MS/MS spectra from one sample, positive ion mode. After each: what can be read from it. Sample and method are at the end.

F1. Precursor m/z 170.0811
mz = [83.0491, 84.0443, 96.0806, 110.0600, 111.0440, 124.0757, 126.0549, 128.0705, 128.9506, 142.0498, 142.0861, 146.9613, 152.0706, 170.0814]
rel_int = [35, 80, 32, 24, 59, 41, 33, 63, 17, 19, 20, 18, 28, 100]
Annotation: The ion is C8H12NO3+. May be an in-source fragment. Estimated probability 1.00. Elutes at 65 s.
Fragment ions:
83.0491 C5H7O+
84.0443 C4H6NO+
96.0806 C6H10N+
110.0600 C6H8NO+
111.0440 C6H7O2+
124.0757 C7H10NO+
126.0549 C6H8NO2+
128.0705 C6H10NO2+
142.0498 C6H8NO3+
142.0861 C7H12NO2+
152.0706 C8H10NO2+
170.0814 precursor

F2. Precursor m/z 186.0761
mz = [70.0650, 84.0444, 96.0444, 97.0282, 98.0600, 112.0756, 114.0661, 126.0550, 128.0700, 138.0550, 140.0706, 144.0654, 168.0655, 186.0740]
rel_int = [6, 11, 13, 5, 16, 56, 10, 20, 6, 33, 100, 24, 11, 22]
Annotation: The ion is C8H12NO4+. Estimated probability 1.00. Elutes at 65 s.
Fragment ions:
70.0650 C4H8N+
84.0444 C4H6NO+
96.0444 C5H6NO+
97.0282 C5H5O2+
98.0600 C5H8NO+
112.0756 C6H10NO+
126.0550 C6H8NO2+
128.0700 C6H10NO2+
138.0550 C7H8NO2+
140.0706 C7H10NO2+
144.0654 C6H10NO3+
168.0655 C8H10NO3+
186.0740 precursor

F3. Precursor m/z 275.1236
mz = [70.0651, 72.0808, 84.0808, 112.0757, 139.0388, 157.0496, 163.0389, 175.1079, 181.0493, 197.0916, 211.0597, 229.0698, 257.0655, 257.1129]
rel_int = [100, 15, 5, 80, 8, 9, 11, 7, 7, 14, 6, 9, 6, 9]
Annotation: Ion C11H19N2O6+, likely [M+H]+ of C11H18N2O6; structure open. Estimated probability 0.97. Elutes at 66 s.
Candidates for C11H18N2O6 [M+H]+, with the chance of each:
CC(=O)NCCCC(NC(=O)CCC(=O)O)C(=O)O (in silico) (0.11)
CC(=O)NC(CCCNC(=O)CCC(=O)O)C(=O)O (in silico) (0.06)
other (0.83)
Fragment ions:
70.0651 C4H8N+
72.0808 C4H10N+
84.0808 C5H10N+
112.0757 C6H10NO+
139.0388 C7H7O3+
157.0496 C7H9O4+
163.0389 C9H7O3+
175.1079 C7H15N2O3+
181.0493 C9H9O4+
197.0916 C9H13N2O3+
211.0597 C10H11O5+
229.0698 C10H13O6+
257.1129 C11H17N2O5+

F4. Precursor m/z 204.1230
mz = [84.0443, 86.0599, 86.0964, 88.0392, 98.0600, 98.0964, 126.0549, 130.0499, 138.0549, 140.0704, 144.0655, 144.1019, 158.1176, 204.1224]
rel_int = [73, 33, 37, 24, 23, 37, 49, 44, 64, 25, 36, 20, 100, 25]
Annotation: The ion is C9H18NO4+. Estimated probability 1.00. Elutes at 66 s.
Fragment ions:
84.0443 C4H6NO+
86.0599 C4H8NO+
86.0964 C5H12N+
88.0392 C3H6NO2+
98.0600 C5H8NO+
98.0964 C6H12N+
126.0549 C6H8NO2+
130.0499 C5H8NO3+
138.0549 C7H8NO2+
140.0704 C7H10NO2+
144.0655 C6H10NO3+
144.1019 C7H14NO2+
158.1176 C8H16NO2+
204.1224 precursor

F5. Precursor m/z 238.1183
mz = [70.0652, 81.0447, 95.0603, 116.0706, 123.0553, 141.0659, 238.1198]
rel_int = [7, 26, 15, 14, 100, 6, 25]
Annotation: Ion C11H16N3O3+, likely [M+H]+ of C11H15N3O3; structure open. Class: Carboxylic acids and derivatives. Estimated probability 0.99. Elutes at 65 s.
Candidates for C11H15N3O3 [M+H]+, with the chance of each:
O=C(O)C1CCCN1C(=O)CCc1c[nH]cn1 (in silico) (0.21)
other (0.79)
Fragment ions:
70.0652 C4H8N+
81.0447 C4H5N2+
95.0603 C5H7N2+
116.0706 C5H10NO2+
123.0553 C6H7N2O+
141.0659 C6H9N2O2+
238.1198 precursor

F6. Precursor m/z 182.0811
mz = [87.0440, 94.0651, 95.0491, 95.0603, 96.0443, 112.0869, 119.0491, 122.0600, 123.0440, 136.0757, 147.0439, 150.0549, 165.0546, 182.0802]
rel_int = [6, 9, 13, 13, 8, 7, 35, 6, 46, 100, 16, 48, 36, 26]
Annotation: The ion is C9H12NO3+. Estimated probability 1.00. Elutes at 64 s.
Fragment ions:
87.0440 C4H7O2+
94.0651 C6H8N+
95.0491 C6H7O+
96.0443 C5H6NO+
119.0491 C8H7O+
122.0600 C7H8NO+
123.0440 C7H7O2+
136.0757 C8H10NO+
147.0439 C9H7O2+
150.0549 C8H8NO2+
165.0546 C9H9O3+
182.0802 precursor

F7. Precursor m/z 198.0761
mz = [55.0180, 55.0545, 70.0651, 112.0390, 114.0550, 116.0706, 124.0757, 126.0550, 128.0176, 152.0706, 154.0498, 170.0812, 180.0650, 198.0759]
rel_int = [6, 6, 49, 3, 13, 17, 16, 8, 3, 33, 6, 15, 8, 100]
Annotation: The ion is C9H12NO4+. Estimated probability 0.99. Elutes at 65 s.
Fragment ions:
55.0180 C3H3O+
55.0545 C4H7+
70.0651 C4H8N+
112.0390 C5H6NO2+
114.0550 C5H8NO2+
116.0706 C5H10NO2+
124.0757 C7H10NO+
126.0550 C6H8NO2+
152.0706 C8H10NO2+
154.0498 C7H8NO3+
170.0812 C8H12NO3+
180.0650 C9H10NO3+
198.0759 precursor

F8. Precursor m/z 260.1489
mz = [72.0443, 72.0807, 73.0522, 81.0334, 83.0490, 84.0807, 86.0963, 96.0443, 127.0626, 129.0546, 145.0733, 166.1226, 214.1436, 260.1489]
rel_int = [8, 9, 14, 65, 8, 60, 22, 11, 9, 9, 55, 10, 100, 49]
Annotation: The ion is C12H22NO5+. Estimated probability 0.98. Elutes at 65 s.
Fragment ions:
72.0443 C3H6NO+
72.0807 C4H10N+
81.0334 C5H5O+
83.0490 C5H7O+
84.0807 C5H10N+
86.0963 C5H12N+
96.0443 C5H6NO+
129.0546 C6H9O3+
166.1226 C10H16NO+
214.1436 C11H20NO3+
260.1489 precursor

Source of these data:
Organism: Mus musculus
Mass spectrometer: Q Exactive
Genotype: heterozygous Baat knockout
Extract: 70% methanol
Material: feces
Dataset: BAAT knockout mouse metabolome
MassIVE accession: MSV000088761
